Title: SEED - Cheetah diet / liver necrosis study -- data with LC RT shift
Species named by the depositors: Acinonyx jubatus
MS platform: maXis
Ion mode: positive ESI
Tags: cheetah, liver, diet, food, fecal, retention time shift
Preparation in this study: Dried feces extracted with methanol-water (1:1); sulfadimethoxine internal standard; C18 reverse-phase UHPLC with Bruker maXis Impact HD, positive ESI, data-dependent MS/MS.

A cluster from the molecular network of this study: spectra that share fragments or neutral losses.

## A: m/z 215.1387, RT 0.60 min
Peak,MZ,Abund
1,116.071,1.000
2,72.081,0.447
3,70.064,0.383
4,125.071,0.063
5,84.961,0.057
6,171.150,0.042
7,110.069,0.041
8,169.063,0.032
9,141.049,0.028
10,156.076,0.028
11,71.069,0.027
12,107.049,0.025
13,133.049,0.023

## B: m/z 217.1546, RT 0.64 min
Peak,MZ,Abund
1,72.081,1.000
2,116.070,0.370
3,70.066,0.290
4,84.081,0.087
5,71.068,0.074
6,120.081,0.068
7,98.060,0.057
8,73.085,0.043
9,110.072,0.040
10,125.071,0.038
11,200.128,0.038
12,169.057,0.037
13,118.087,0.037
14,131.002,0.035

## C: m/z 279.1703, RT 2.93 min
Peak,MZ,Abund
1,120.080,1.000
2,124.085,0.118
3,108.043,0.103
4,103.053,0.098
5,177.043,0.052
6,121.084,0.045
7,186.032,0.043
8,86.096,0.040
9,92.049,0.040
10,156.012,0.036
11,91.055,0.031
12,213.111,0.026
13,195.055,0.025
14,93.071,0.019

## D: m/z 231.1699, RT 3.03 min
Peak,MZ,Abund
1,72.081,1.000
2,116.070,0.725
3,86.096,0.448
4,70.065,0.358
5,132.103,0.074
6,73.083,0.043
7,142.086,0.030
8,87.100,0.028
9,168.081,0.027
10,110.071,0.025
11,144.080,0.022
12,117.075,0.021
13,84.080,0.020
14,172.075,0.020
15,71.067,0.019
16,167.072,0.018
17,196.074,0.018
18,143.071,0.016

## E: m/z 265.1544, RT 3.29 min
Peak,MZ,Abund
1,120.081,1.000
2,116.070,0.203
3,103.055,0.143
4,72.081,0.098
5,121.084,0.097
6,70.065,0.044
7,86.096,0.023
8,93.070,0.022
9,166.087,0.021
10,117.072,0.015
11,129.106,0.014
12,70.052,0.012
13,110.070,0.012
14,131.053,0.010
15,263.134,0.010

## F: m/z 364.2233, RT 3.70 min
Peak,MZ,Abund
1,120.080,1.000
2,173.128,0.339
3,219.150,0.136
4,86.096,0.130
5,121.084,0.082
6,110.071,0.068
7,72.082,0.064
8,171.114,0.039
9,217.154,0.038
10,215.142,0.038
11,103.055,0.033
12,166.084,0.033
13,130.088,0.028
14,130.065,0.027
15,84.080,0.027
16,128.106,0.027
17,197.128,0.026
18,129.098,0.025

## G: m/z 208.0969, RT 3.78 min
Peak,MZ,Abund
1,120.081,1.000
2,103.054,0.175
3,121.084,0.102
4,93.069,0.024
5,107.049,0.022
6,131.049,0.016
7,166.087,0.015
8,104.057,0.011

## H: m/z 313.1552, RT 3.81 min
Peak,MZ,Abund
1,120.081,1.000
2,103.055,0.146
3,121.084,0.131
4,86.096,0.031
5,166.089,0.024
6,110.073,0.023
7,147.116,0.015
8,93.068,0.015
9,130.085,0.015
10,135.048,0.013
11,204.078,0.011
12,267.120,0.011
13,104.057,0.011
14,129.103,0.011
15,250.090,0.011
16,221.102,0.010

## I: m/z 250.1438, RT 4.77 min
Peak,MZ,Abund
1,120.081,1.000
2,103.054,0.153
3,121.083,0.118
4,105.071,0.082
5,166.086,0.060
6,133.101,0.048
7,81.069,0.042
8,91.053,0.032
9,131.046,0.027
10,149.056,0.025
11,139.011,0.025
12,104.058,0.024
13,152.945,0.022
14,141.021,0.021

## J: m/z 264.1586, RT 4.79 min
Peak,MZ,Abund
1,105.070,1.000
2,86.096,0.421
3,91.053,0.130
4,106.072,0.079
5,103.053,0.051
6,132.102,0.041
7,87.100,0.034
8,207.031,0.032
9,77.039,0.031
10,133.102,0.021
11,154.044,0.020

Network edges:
E to H: +48.001, +C4
B to E: +48.000, +C4
E to C: +14.016, +CH2
E to F: +99.069, +C5H9NO
G to H: +105.058, +C7H7N
B to D: +14.015, +CH2
A to B: +2.016, +H2
J to C: +15.012, +HN
G to I: +42.047, +C3H6

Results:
E: Peaks explained: 120.081 C8H10N+, 103.055 C8H7+, 72.081 C4H10N+. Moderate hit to Phenylalanylvaline, CC(C)C(NC(=O)C(N)Cc1ccccc1)C(=O)O; C14H20N2O3 as [M+H]+. The formula is firmer than the structure. The isomer Valylphenylalanine (CC(C)C(N)C(=O)NC(Cc1ccccc1)C(=O)O) fits about as well. Belongs to Organic acids and derivatives > Carboxylic acids and derivatives.
H: Peaks explained: 120.081 C8H10N+, 103.055 C8H7+. [M+H]+ of C18H20N2O3: Phe-Phe, NC(Cc1ccccc1)C(=O)NC(Cc1ccccc1)C(=O)O, or an isomer much like it. Likely class: Carboxylic acids and derivatives. Confidence 0.95.
B: C10H21N2O3+; most likely C10H20N2O3 as [M+H]+. No structure assigned. Likely class: Carboxylic acids and derivatives.
C: C15H23N2O3+; most likely C15H22N2O3 as [M+H]+. No structure assigned. Likely class: Carboxylic acids and derivatives.
F: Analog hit: Phenylalanylvaline | CC(C)C(NC(=O)C(N)Cc1ccccc1)C(=O)O | [M+H]+ | delta +99.0684 | +C5H9NO. So [M+H]+ of C19H29N3O4. Probably a valine-size residue added; the site is not known. The link is tentative.
G: C11H13NO3, seen as [M+H]+. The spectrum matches N-acetylphenylalanine, CC(O)=NC(Cc1ccccc1)C(=O)O (MSI level 2). (Organic acids and derivatives > Carboxylic acids and derivatives)
D: Assigned ions: 116.070 C5H10NO2+, 86.096 C5H12N+, 72.081 C4H10N+. C11H23N2O3+; most likely C11H22N2O3 as [M+H]+. No structure assigned. Likely class: Carboxylic acids and derivatives. Confidence 0.98.
A: Peaks explained: 171.150 C9H19N2O+, 125.071 C6H9N2O+, 116.071 C5H10NO2+, 72.081 C4H10N+, 70.064 C4H8N+. C10H19N2O3+; most likely C10H18N2O3 as [M+H]+. No structure assigned. Likely class: Carboxylic acids and derivatives. Confidence 0.98.
J: Fragments: 132.102 C6H14NO2+, 105.070 C8H9+, 91.053 C7H7+, 86.096 C5H12N+. C15H22NO3+; most likely C15H21NO3 as [M+H]+. No structure assigned. Likely class: Carboxylic acids and derivatives. Confidence 1.00.
I: Composition C14H20NO3+; not identified further. Likely class: Carboxylic acids and derivatives.
